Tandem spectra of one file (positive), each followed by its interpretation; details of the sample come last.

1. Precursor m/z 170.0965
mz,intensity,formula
170.096,100,C12H12N+ precursor
166.977,6,
146.982,6,
93.058,14,C6H7N+•
92.050,12,C6H6N+ (C6H6 lost)
63.886,5,
54.925,4,
Result: The ion is C12H12N+. Likely class: Benzene and substituted derivatives. Confidence 1.00. tR 15.5 min.

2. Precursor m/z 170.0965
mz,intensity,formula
170.096,100,C12H12N+ precursor
167.167,4,
93.058,14,C6H7N+•
92.050,11,C6H6N+ (C6H6 lost)
78.921,4,
Result: The ion is C12H12N+. Likely class: Benzene and substituted derivatives. Confidence 1.00. tR 10.7 min.

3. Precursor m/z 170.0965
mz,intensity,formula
170.096,100,C12H12N+ precursor
101.944,4,
93.058,12,C6H7N+•
92.050,10,C6H6N+ (C6H6 lost)
91.969,7,
Result: The ion is C12H12N+. Likely class: Benzene and substituted derivatives. Confidence 1.00. tR 10.9 min.

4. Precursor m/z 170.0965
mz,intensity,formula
170.096,100,C12H12N+ precursor
118.950,5,
93.058,14,C6H7N+•
92.050,12,C6H6N+ (C6H6 lost)
88.076,6,
Result: The ion is C12H12N+. Likely class: Benzene and substituted derivatives. Confidence 1.00. tR 11.1 min.

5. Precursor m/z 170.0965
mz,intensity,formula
170.096,100,C12H12N+ precursor
146.982,9,
93.058,14,C6H7N+•
92.050,11,C6H6N+ (C6H6 lost)
88.076,5,
51.911,4,
Result: The ion is C12H12N+. Likely class: Benzene and substituted derivatives. Confidence 1.00. tR 15.1 min.

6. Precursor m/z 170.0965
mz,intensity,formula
170.096,100,C12H12N+ precursor
93.058,14,C6H7N+•
92.050,11,C6H6N+ (C6H6 lost)
78.886,5,
69.924,4,
Result: The ion is C12H12N+. Likely class: Benzene and substituted derivatives. Confidence 1.00. tR 11.0 min.

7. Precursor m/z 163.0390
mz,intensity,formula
163.039,100,C9H7O3+ precursor
143.175,4,
135.044,11,C8H7O2+ (CO lost)
133.029,16,C8H5O2+ (CH2O lost)
55.898,3,
Result: The ion is C9H7O3+. Confidence 0.99. tR 15.6 min.
Possible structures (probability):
  30% 3-hydroxy-4-methoxy-3H-2-benzofuran-1-one, COc1cccc2c1C(O)OC2=O as [M+H-H2O]+
  9% 2-ethynyl-5-methoxycyclohexa-2,5-diene-1,4-dione, C#CC1=CC(=O)C(OC)=CC1=O as [M+H]+
  7% 6H-indene-1,3,5-trione, O=C1C=C2C(=O)CC(=O)C2=CC1 as [M+H]+
  54% not listed

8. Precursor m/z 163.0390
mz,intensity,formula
163.039,100,C9H7O3+ precursor
135.044,11,C8H7O2+ (CO lost)
133.028,17,C8H5O2+ (CH2O lost)
68.980,3,
57.071,5,
Result: The ion is C9H7O3+. Confidence 0.99. tR 10.8 min.
Possible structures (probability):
  30% 3-hydroxy-4-methoxy-3H-2-benzofuran-1-one, COc1cccc2c1C(O)OC2=O as [M+H-H2O]+
  6% 1,4-benzodioxine-5-carbaldehyde, O=Cc1cccc2c1OC=CO2 as [M+H]+
  5% 2-ethynyl-5-methoxycyclohexa-2,5-diene-1,4-dione, C#CC1=CC(=O)C(OC)=CC1=O as [M+H]+
  59% not listed

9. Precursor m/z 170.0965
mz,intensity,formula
170.096,100,C12H12N+ precursor
146.982,10,
113.916,5,
93.058,13,C6H7N+•
92.050,15,C6H6N+ (C6H6 lost)
91.037,5,
59.932,5,
Result: The ion is C12H12N+. Likely class: Benzene and substituted derivatives. Confidence 1.00. tR 15.3 min.

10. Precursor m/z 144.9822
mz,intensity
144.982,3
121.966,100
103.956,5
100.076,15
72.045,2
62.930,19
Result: Unknown. tR 14.5 min.

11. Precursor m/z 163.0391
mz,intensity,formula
163.039,100,C9H7O3+ precursor
135.044,11,C8H7O2+ (CO lost)
133.028,14,C8H5O2+ (CH2O lost)
105.034,3,C7H5O+ (C2H2O2 lost)
102.880,3,
Result: Ion C9H7O3+, likely [M+H]+ of C9H6O3; structure open. Confidence 0.94. tR 10.4 min.
Possible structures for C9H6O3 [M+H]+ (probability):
  42% 4-Methylphthalic anhydride, Cc1ccc2c(c1)C(=O)OC2=O
  8% c1cc2cocc2c2c1OCO2
  6% [1,3]dioxolo[4,5-b][1]benzofuran, c1ccc2c3c(oc2c1)OCO3
  44% not listed

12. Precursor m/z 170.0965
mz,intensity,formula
170.096,100,C12H12N+ precursor
104.928,5,
93.058,13,C6H7N+•
92.050,14,C6H6N+ (C6H6 lost)
Result: The ion is C12H12N+. Confidence 1.00. tR 10.6 min.

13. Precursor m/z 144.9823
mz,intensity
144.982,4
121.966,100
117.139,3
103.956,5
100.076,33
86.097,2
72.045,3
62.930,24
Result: No annotation. tR 14.6 min.

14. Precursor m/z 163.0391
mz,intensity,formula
163.039,100,C9H7O3+ precursor
135.044,11,C8H7O2+ (CO lost)
133.028,12,C8H5O2+ (CH2O lost)
95.050,3,
89.060,3,
62.923,2,
Result: Ion C9H7O3+, likely [M+H]+ of C9H6O3; structure open. Confidence 0.94. tR 15.8 min.
Possible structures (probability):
  48% 4-Methylphthalic anhydride, Cc1ccc2c(c1)C(=O)OC2=O as [M+H]+
  7% 3-hydroxy-4-methoxy-3H-2-benzofuran-1-one, COc1cccc2c1C(O)OC2=O as [M+H-H2O]+
  45% not listed

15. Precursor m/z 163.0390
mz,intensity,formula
163.039,100,C9H7O3+ precursor
140.980,3,
135.044,13,C8H7O2+ (CO lost)
133.029,14,C8H5O2+ (CH2O lost)
107.016,3,
95.050,3,
Result: Ion C9H7O3+, likely [M+H]+ of C9H6O3; structure open. Confidence 0.94. tR 15.0 min.
Possible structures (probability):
  47% 4-Methylphthalic anhydride, Cc1ccc2c(c1)C(=O)OC2=O as [M+H]+
  6% 3-hydroxy-4-methoxy-3H-2-benzofuran-1-one, COc1cccc2c1C(O)OC2=O as [M+H-H2O]+
  47% not listed

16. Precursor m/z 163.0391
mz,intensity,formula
163.039,100,C9H7O3+ precursor
154.808,4,
135.044,11,C8H7O2+ (CO lost)
133.029,12,C8H5O2+ (CH2O lost)
67.914,4,
57.917,4,
52.071,4,
Result: The ion is C9H7O3+. Confidence 0.98. tR 11.8 min.
Possible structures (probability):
  20% 3-hydroxy-4-methoxy-3H-2-benzofuran-1-one, COc1cccc2c1C(O)OC2=O as [M+H-H2O]+
  3% 3-methyl-1-benzofuran-2,6-dione, CC1=C2C=CC(=O)C=C2OC1=O as [M+H]+
  77% not listed

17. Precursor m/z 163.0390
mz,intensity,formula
163.039,100,C9H7O3+ precursor
149.869,3,
135.044,17,C8H7O2+ (CO lost)
133.028,14,C8H5O2+ (CH2O lost)
95.050,5,
52.927,2,
Result: Ion C9H7O3+, likely [M+H]+ of C9H6O3; structure open. Confidence 0.94. tR 12.1 min.
Possible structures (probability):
  42% 4-Methylphthalic anhydride, Cc1ccc2c(c1)C(=O)OC2=O as [M+H]+
  3% 3-hydroxy-4-methoxy-3H-2-benzofuran-1-one, COc1cccc2c1C(O)OC2=O as [M+H-H2O]+
  55% not listed

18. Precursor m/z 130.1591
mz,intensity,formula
130.159,100,C8H20N+ precursor
88.113,11,C5H14N+ (C3H6 lost)
74.097,18,C4H12N+ (C4H8 lost)
72.082,4,C4H10N+ (C4H10 lost)
59.061,6,
57.071,12,C4H9+ (C4H11N lost)
Result: The ion is C8H20N+. Likely class: Organonitrogen compounds. Confidence 1.00. tR 13.9 min.

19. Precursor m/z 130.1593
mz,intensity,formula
130.159,100,C8H20N+ precursor
98.878,3,
88.113,9,C5H14N+ (C3H6 lost)
74.097,14,C4H12N+ (C4H8 lost)
59.061,5,
57.071,12,C4H9+ (C4H11N lost)
Result: The ion is C8H20N+. Likely class: Organonitrogen compounds. Confidence 1.00. tR 13.8 min.

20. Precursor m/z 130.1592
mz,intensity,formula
130.159,100,C8H20N+ precursor
88.113,13,C5H14N+ (C3H6 lost)
74.097,19,C4H12N+ (C4H8 lost)
73.941,3,
72.082,6,C4H10N+ (C4H10 lost)
59.061,5,
57.071,10,C4H9+ (C4H11N lost)
Result: The ion is C8H20N+. Likely class: Organonitrogen compounds. Confidence 1.00. tR 14.3 min.

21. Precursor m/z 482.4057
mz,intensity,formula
482.408,13,C25H56NO7+ precursor
465.380,8,C25H53O7+ (NH3 lost)
426.300,7,
357.409,8,
319.227,6,
283.175,100,C12H27O7+ (C13H29N lost)
177.113,19,
161.826,7,
133.086,41,
89.060,96,
Result: Ion C25H56NO7+, likely [M+NH4]+ of C25H52O7; structure open. Likely class: Organooxygen compounds. Confidence 0.92. tR 12.2 min.
Possible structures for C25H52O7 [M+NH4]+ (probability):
  28% CCCCCCCCCCCCCOCCOCCOCCOCCOCCOCCO
  6% CCCCCCCCCCCC(C)OCCOCCOCCOCCOCCOCCO (in silico)
  66% not listed

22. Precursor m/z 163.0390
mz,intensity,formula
163.039,100,C9H7O3+ precursor
140.173,3,
135.044,15,C8H7O2+ (CO lost)
133.028,10,C8H5O2+ (CH2O lost)
95.050,4,
50.060,2,
Result: Ion C9H7O3+, likely [M+H]+ of C9H6O3; structure open. Confidence 0.94. tR 15.5 min.
Possible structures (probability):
  42% 4-Methylphthalic anhydride, Cc1ccc2c(c1)C(=O)OC2=O as [M+H]+
  3% 3-hydroxy-4-methoxy-3H-2-benzofuran-1-one, COc1cccc2c1C(O)OC2=O as [M+H-H2O]+
  55% not listed

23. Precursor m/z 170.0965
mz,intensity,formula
170.096,100,C12H12N+ precursor
137.995,6,
135.081,7,
106.957,5,
93.070,10,C7H9+ (C5H3N lost)
93.058,13,C6H7N+•
92.050,8,C6H6N+ (C6H6 lost)
79.055,6,C6H7+ (C6H5N lost)
77.975,6,
Result: The ion is C12H12N+. Confidence 1.00. tR 11.6 min.

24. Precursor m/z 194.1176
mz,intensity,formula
194.118,100,C11H16NO2+ precursor
158.810,3,
140.872,3,
135.044,68,C8H7O2+ (C3H9N lost)
100.082,3,
94.859,3,
58.066,17,C3H8N+ (C8H8O2 lost)
51.899,3,
Result: Ion C11H16NO2+, likely [M+H]+ of C11H15NO2; structure open. Confidence 0.96. tR 14.8 min.
Possible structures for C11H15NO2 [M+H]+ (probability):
  12% 1,3-Benzodioxolylbutanamine, CCC(N)Cc1ccc2c(c1)OCO2
  88% not listed

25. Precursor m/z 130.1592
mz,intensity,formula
130.159,100,C8H20N+ precursor
88.113,15,C5H14N+ (C3H6 lost)
74.097,18,C4H12N+ (C4H8 lost)
72.082,4,C4H10N+ (C4H10 lost)
59.061,6,
57.071,12,C4H9+ (C4H11N lost)
Result: The ion is C8H20N+. Likely class: Organonitrogen compounds. Confidence 1.00. tR 13.5 min.

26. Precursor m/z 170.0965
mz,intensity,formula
170.096,100,C12H12N+ precursor
146.982,7,
96.020,4,
93.058,17,C6H7N+•
92.050,11,C6H6N+ (C6H6 lost)
85.087,4,
Result: The ion is C12H12N+. Likely class: Benzene and substituted derivatives. Confidence 1.00. tR 15.7 min.

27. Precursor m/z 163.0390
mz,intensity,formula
163.039,100,C9H7O3+ precursor
135.044,17,C8H7O2+ (CO lost)
133.029,12,C8H5O2+ (CH2O lost)
89.061,4,
72.028,3,
Result: Ion C9H7O3+, likely [M+H]+ of C9H6O3; structure open. Confidence 0.90. tR 11.0 min.
Possible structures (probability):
  16% 3-hydroxy-4-methoxy-3H-2-benzofuran-1-one, COc1cccc2c1C(O)OC2=O as [M+H-H2O]+
  3% 2-oxo-3H-1-benzofuran-3-carbaldehyde, O=CC1C(=O)Oc2ccccc21 as [M+H]+
  81% not listed

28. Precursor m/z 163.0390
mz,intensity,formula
163.039,100,C9H7O3+ precursor
135.044,16,C8H7O2+ (CO lost)
133.028,14,C8H5O2+ (CH2O lost)
131.991,6,
79.055,6,C6H7+ (C3O3 lost)
70.104,5,
Result: Ion C9H7O3+, likely [M+H]+ of C9H6O3; structure open. Confidence 0.95. tR 12.0 min.
Possible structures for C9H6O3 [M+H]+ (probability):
  46% 4-Methylphthalic anhydride, Cc1ccc2c(c1)C(=O)OC2=O
  14% 3-methyl-1-benzofuran-2,6-dione, CC1=C2C=CC(=O)C=C2OC1=O
  9% 2-methyl-1-benzofuran-4,5-dione, Cc1cc2c(o1)C=CC(=O)C2=O
  31% not listed

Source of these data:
Acquired on: orbitrap Q-Exactive focus
Study design: An aqueous decoction extract of Pueraria lobata root, rich in isoflavones, was applied to ex vivo porcine jejunum in Ussing chambers to study absorption and intestinal biotransformation. The initial stock solution was compared with the donor compartment after 100 min of membrane exposure by LC-MS.
Run type: blank
Data set: 2107 absorption Pueraria montana lobata
Tags: Isoflavones, Pueraria montana var. lobata, intestinal permeability, intestinal biotransformation, Ussing chamber, untargeted mass spectrometry
Repository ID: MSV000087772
